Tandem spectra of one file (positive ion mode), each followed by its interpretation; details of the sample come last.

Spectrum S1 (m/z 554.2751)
{"ions": [[148.003,999],[149.999,60],[208.064,58,"C7H14NO4S+"],[335.238,132],[357.215,63],[375.227,50],[411.244,105],[460.250,57],[482.230,409],[483.238,143],[498.206,58],[500.245,183],[516.209,57],[518.249,108],[534.219,49],[536.260,151,"C26H43NNaO7S+"],[537.269,78],[552.227,72]]}
Interpretation: C26H45NNaO8S+; most likely C26H45NO8S as [M+Na]+. No structure assigned. Likely class: Steroids and steroid derivatives. Observed at 3.6 min.
Ranked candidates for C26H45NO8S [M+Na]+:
- 8% CC(CCC(=O)NCCS(=O)(=O)O)C1CCC2C3C(O)C(O)C4CC(O)CCC4(C)C3CC(O)C12C (in silico)
- 4% CC(CCC(=O)NCCS(=O)(=O)O)C1CCC2C3C(O)CC4C(O)C(O)CCC4(C)C3CC(O)C12C
- 88% other

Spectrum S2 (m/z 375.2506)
{"ions": [[107.086,270,"C8H11+"],[131.082,252],[133.099,353,"C10H13+"],[147.117,257,"C11H15+"],[157.101,399,"C12H13+"],[159.117,406,"C12H15+"],[161.132,239,"C12H17+"],[170.061,204],[171.120,378],[173.131,254,"C13H17+"],[197.129,332],[219.138,208,"C14H19O2+"],[231.139,276,"C15H19O2+"],[233.155,275,"C15H21O2+"],[259.166,205,"C17H23O2+"],[321.219,271,"C23H29O+"],[339.230,999,"C23H31O2+"],[357.244,327,"C23H33O3+"]]}
Interpretation: The ion is C23H35O4+. Likely class: Steroids and steroid derivatives. Observed at 3.6 min.
Ranked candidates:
- 27% CC(CC(=O)O)C1CCC2C3C(O)CC4CC(=O)CCC4(C)C3CC(O)C12C as [M+H-H2O]+
- 19% Calcitroate, C=C1C(=CC=C2CCCC3(C)C2CCC3C(C)CC(=O)O)CC(O)CC1O as [M+H]+
- 54% other

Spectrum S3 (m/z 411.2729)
{"ions": [[133.100,126,"C10H13+"],[143.088,163],[157.100,200,"C12H13+"],[159.117,225,"C12H15+"],[171.116,149,"C13H15+"],[173.131,133,"C13H17+"],[183.116,209,"C14H15+"],[187.146,127],[197.133,198,"C15H17+"],[211.147,173,"C16H19+"],[277.193,135],[279.202,156],[285.182,133],[297.217,160],[321.223,306],[339.230,999,"C23H31O2+"],[340.230,248],[357.239,257,"C23H33O3+"]]}
Interpretation: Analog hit: 3alpha,6beta,7beta,12alpha-Tetrahydroxy-5beta-cholan-24-oic Acid | CC(CCC(=O)O)C1CCC2C3C(O)C(O)C4CC(O)CCC4(C)C3CC(O)C12C | [M+H]+ | delta -14.0157 | -CH2. Ion C23H39O6+, neutral C23H38O6. The formula is firmer than the structure. Observed at 3.7 min.

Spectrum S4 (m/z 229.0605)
{"ions": [[128.049,105,"C9H6N+"],[142.083,76],[149.062,68],[155.061,939,"C10H7N2+"],[156.044,331,"C10H6NO+"],[167.060,291,"C11H7N2+"],[183.055,791,"C11H7N2O+"],[184.051,126],[184.091,66],[185.065,415],[186.073,158],[198.042,59],[201.022,79],[201.067,999,"C11H9N2O2+"],[202.066,127],[211.054,62],[227.081,59],[229.058,150,"C12H9N2O3+ precursor"]]}
Interpretation: C12H9N2O3+; most likely C12H8N2O3 as [M+H]+. No structure assigned. Observed at 3.6 min.
Ranked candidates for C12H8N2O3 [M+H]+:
- 3% 4-oxo-1,5-dihydropyrido[3,2-b]indole-2-carboxylic acid, O=C(O)c1cc(=O)c2[nH]c3ccccc3c2[nH]1
- 3% 5-oxo-2,9-dihydropyrido[3,4-b]indole-3-carboxylic acid, O=C(O)c1cc2c(c[nH]1)[nH]c1cccc(=O)c12
- 3% 8-hydroxy-9H-pyrido[3,4-b]indole-3-carboxylic acid, O=C(O)c1cc2c(cn1)[nH]c1c(O)cccc12
- 3% 6-Hydroxy-beta-carboline-1-carboxylic acid, O=C(O)c1nccc2c1[nH]c1ccc(O)cc12
- 88% other

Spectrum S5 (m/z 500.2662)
{"ions": [[126.023,410,"C2H8NO3S+"],[161.095,189,"C11H13O+"],[171.116,234,"C13H15+"],[185.131,221,"C14H17+"],[279.210,788],[280.211,242],[281.223,192,"C21H29+"],[286.113,198,"C13H20NO4S+"],[297.218,587,"C21H29O+"],[315.229,500,"C21H31O2+"],[321.219,658,"C23H29O+"],[323.232,248],[339.230,999,"C23H31O2+"],[340.233,328],[357.241,266,"C23H33O3+"],[446.235,370,"C25H36NO4S+"],[464.248,428,"C25H38NO5S+"],[482.257,533,"C25H40NO6S+"]]}
Interpretation: C25H42NO7S+; most likely C25H41NO7S as [M+H]+. No structure assigned. Likely class: Steroids and steroid derivatives. Observed at 3.7 min.
Ranked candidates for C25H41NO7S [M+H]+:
- 17% CC(CC(=O)NCCS(=O)(=O)O)C1CCC2C3C(O)C(O)C4CC(=O)CCC4(C)C3CCC12C (in silico)
- 3% CC(CC(=O)NCCS(=O)(=O)O)C1CCC2C3C(=O)CC4CC(O)CCC4(C)C3C(O)CC12C (in silico)
- 80% other

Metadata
Source given for the study: animalia
Instrument: maXis
Preparation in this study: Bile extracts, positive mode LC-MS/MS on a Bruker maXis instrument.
Method: positive mode LC-MS/MS, maXis
Material: bile
Dataset: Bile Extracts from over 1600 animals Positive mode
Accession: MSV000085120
